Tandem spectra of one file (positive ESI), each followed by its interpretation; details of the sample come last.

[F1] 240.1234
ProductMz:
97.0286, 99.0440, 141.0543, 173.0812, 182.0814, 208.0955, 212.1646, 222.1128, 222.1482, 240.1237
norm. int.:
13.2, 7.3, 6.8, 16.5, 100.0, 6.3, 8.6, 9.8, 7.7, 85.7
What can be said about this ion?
Likely formula C12H17NO4 ([M+H]+, ion C12H18NO4+). Retention time: 1.0 min.
Peaks:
m/z 97.0286 C5H5O2+
m/z 99.0440 C5H7O2+
m/z 141.0543 C7H9O3+
m/z 173.0812 C8H13O4+
m/z 182.0814 C9H12NO3+
m/z 222.1128 C12H16NO3+
m/z 240.1237 C12H18NO4+ (precursor)
Ranked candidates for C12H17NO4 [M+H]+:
0.08 CC(=O)CC(C)NC(Cc1ccco1)C(=O)O (in silico)
0.04 CC(CO)NC(Cc1ccc(O)cc1)C(=O)O
0.04 3-(4-hydroxyphenyl)-2-(2-hydroxypropylamino)propanoic acid, CC(O)CNC(Cc1ccc(O)cc1)C(=O)O
0.84 none of these

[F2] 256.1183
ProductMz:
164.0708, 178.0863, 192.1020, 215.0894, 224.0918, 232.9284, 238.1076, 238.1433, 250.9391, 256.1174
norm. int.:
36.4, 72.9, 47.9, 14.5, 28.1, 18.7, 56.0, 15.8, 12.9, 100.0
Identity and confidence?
Composition C12H18NO5+; not identified further. Retention time: 1.0 min.
Peaks:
m/z 164.0708 C9H10NO2+
m/z 178.0863 C10H12NO2+
m/z 192.1020 C11H14NO2+
m/z 224.0918 C11H14NO4+
m/z 238.1076 C12H16NO4+
m/z 256.1174 C12H18NO5+ (precursor)

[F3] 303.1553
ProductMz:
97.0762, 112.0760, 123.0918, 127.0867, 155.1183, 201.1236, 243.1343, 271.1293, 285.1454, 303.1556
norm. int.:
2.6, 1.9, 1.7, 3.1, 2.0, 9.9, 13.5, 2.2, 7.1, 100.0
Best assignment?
Likely formula C13H22N2O6 ([M+H]+, ion C13H23N2O6+). Retention time: 1.1 min.
Peaks:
m/z 97.0762 C5H9N2+
m/z 112.0760 C6H10NO+
m/z 123.0918 C7H11N2+
m/z 127.0867 C6H11N2O+
m/z 155.1183 C8H15N2O+
m/z 201.1236 C9H17N2O3+
m/z 243.1343 C11H19N2O4+
m/z 271.1293 C12H19N2O5+
m/z 285.1454 C13H21N2O5+
m/z 303.1556 C13H23N2O6+ (precursor)

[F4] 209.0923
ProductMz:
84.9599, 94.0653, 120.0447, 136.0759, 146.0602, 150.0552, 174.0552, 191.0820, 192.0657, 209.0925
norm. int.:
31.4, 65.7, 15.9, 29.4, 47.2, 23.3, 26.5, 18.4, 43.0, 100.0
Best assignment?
Level 3: C10H12N2O3 | [M+H]+ | Kynurenine or isomer | Nc1ccccc1C(=O)CC(N)C(=O)O. Retention time: 1.6 min.
Peaks:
m/z 94.0653 C6H8N+
m/z 120.0447 C7H6NO+
m/z 136.0759 C8H10NO+
m/z 146.0602 C9H8NO+
m/z 150.0552 C8H8NO2+
m/z 174.0552 C10H8NO2+
m/z 192.0657 C10H10NO3+
m/z 209.0925 C10H13N2O3+ (precursor)

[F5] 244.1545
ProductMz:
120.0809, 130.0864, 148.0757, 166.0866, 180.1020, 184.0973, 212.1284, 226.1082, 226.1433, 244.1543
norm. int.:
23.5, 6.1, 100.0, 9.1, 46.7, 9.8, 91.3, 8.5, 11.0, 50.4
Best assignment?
Composition C12H22NO4+; not identified further. Retention time: 1.6 min.
Peaks:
m/z 120.0809 C8H10N+
m/z 130.0864 C6H12NO2+
m/z 148.0757 C9H10NO+
m/z 166.0866 C9H12NO2+
m/z 180.1020 C10H14NO2+
m/z 184.0973 C9H14NO3+
m/z 212.1284 C11H18NO3+
m/z 226.1433 C12H20NO3+
m/z 244.1543 C12H22NO4+ (precursor)

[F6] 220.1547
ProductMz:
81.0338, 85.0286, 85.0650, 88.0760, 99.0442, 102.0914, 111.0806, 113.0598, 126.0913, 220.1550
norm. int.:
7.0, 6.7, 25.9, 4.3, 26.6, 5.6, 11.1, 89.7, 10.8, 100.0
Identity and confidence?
Composition C10H22NO4+; not identified further. Retention time: 1.0 min.
Peaks:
m/z 81.0338 C5H5O+
m/z 85.0286 C4H5O2+
m/z 85.0650 C5H9O+
m/z 99.0442 C5H7O2+
m/z 111.0806 C7H11O+
m/z 113.0598 C6H9O2+
m/z 220.1550 C10H22NO4+ (precursor)

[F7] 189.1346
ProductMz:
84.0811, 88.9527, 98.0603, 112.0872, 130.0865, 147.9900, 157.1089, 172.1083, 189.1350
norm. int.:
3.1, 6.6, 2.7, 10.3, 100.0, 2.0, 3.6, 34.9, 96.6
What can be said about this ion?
Likely formula C7H16N4O2 ([M+H]+, ion C7H17N4O2+). Likely class: Carboxylic acids and derivatives. Retention time: 0.6 min.
Peaks:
m/z 112.0872 C5H10N3+
m/z 130.0865 C6H12NO2+
m/z 172.1083 C7H14N3O2+
m/z 189.1350 C7H17N4O2+ (precursor)
Ranked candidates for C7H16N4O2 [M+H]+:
0.29 Arginine methyl ester, COC(=O)C(N)CCCN=C(N)N
0.71 none of these

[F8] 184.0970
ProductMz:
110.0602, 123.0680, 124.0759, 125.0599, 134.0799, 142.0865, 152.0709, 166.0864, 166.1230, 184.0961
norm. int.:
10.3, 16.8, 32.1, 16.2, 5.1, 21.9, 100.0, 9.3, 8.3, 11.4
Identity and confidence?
Composition C9H14NO3+; not identified further. Retention time: 1.0 min.
Peaks:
m/z 110.0602 C6H8NO+
m/z 123.0680 C7H9NO+•
m/z 124.0759 C7H10NO+
m/z 125.0599 C7H9O2+
m/z 142.0865 C7H12NO2+
m/z 152.0709 C8H10NO2+
m/z 166.0864 C9H12NO2+
m/z 184.0961 C9H14NO3+ (precursor)

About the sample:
Source given for the study: environmental samples
Acquired on: Q Exactive
Study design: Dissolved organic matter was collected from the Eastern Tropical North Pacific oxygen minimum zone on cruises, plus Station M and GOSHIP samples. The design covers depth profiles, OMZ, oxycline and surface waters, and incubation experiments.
Sample: setting: Station M; material: dissolved organic matter from seawater (PPL extract); extract: solid phase extraction (PPL), methanol; method: C18 reverse phase, Q Exactive, positive ESI
Data set: Lab ETNP 2017 and 2018
